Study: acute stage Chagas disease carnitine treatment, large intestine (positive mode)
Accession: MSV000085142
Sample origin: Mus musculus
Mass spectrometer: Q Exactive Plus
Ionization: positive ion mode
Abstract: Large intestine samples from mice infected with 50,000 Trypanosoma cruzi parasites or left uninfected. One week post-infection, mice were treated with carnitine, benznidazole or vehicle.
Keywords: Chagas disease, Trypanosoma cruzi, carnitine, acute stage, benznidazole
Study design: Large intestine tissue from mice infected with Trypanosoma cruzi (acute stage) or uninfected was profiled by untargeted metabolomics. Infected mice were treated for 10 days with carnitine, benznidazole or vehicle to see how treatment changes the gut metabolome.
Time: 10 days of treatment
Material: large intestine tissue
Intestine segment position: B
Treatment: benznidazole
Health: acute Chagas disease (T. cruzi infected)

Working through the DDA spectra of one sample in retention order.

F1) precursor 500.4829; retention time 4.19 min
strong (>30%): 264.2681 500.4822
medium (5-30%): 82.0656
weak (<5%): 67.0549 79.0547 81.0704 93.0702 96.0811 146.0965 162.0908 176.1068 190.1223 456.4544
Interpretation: Likely formula C34H65NO3 ([M+H-2H2O]+, ion C34H62NO+). (p = 0.97).
Peak assignments: 82.0656 C5H8N+; 190.1223 C12H16NO+; 264.2681 C18H34N+; 500.4822 precursor

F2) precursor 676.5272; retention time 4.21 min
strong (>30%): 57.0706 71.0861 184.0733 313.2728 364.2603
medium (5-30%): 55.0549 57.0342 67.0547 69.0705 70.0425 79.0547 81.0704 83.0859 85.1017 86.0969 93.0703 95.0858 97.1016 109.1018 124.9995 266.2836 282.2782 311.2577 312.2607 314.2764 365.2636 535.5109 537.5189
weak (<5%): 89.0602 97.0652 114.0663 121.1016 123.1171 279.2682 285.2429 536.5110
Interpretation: Ion formula C37H75NO7P+; adduct and structure open. Class: Glycerophospholipids. (p = 0.98).
Peak assignments: 55.0549 C4H7+; 57.0342 C3H5O+; 57.0706 C4H9+; 67.0547 C5H7+; 69.0705 C5H9+; 71.0861 C5H11+; 79.0547 C6H7+; 81.0704 C6H9+; 83.0859 C6H11+; 85.1017 C6H13+; 86.0969 C5H12N+; 93.0703 C7H9+; 95.0858 C7H11+; 97.1016 C7H13+; 109.1018 C8H13+; 124.9995 C2H6O4P+; 184.0733 C5H15NO4P+; 266.2836 C18H36N+; 282.2782 C18H36NO+; 285.2429 C17H33O3+; 311.2577 C19H35O3+; 313.2728 C19H37O3+; 364.2603 C18H39NO4P+; 535.5109 C35H67O3+

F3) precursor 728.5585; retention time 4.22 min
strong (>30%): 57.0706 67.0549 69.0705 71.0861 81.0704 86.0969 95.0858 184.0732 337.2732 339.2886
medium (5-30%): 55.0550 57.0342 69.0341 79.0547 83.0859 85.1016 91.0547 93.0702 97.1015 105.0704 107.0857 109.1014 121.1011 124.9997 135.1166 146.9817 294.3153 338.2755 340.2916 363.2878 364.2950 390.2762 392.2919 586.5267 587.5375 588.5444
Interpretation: Ion formula C41H79NO7P+; adduct and structure open. Class: Glycerophospholipids. (p = 0.94).
Peak assignments: 55.0550 C4H7+; 57.0342 C3H5O+; 57.0706 C4H9+; 67.0549 C5H7+; 69.0341 C4H5O+; 69.0705 C5H9+; 71.0861 C5H11+; 79.0547 C6H7+; 81.0704 C6H9+; 83.0859 C6H11+; 85.1016 C6H13+; 86.0969 C5H12N+; 91.0547 C7H7+; 93.0702 C7H9+; 95.0858 C7H11+; 97.1015 C7H13+; 105.0704 C8H9+; 107.0857 C8H11+; 109.1014 C8H13+; 121.1011 C9H13+; 124.9997 C2H6O4P+; 135.1166 C10H15+; 184.0732 C5H15NO4P+; 294.3153 C20H40N+; 337.2732 C21H37O3+; 339.2886 C21H39O3+; 390.2762 C20H41NO4P+; 392.2919 C20H43NO4P+

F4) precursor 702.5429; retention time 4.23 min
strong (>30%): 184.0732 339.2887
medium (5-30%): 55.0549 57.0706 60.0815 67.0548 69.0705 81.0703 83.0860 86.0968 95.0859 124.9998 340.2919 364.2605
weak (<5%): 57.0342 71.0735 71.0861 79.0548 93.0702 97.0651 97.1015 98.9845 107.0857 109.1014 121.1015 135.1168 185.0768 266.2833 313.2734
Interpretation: Ion formula C39H77NO7P+; adduct and structure open. Class: Glycerophospholipids. (p = 0.97).
Peak assignments: 55.0549 C4H7+; 57.0706 C4H9+; 60.0815 C3H10N+; 67.0548 C5H7+; 69.0705 C5H9+; 79.0548 C6H7+; 81.0703 C6H9+; 83.0860 C6H11+; 86.0968 C5H12N+; 93.0702 C7H9+; 95.0859 C7H11+; 97.1015 C7H13+; 124.9998 C2H6O4P+; 184.0732 C5H15NO4P+; 339.2887 C21H39O3+; 364.2605 C18H39NO4P+

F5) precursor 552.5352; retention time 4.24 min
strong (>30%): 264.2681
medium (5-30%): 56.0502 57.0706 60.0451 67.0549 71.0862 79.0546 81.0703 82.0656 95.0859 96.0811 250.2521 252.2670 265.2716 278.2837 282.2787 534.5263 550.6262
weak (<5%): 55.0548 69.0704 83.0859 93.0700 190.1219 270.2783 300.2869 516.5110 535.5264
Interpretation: ceramide; Cer 18:1;O2/17:0; C35H69NO3; [M+H]+.
Peak assignments: 56.0502 C3H6N+; 57.0706 C4H9+; 60.0451 C2H6NO+; 67.0549 C5H7+; 71.0862 C5H11+; 79.0546 C6H7+; 81.0703 C6H9+; 82.0656 C5H8N+; 95.0859 C7H11+; 96.0811 C6H10N+; 264.2681 C18H34N+; 270.2783 C17H36NO+; 278.2837 C19H36N+; 282.2787 C18H36NO+; 534.5263 C35H68NO2+ (H2O lost)
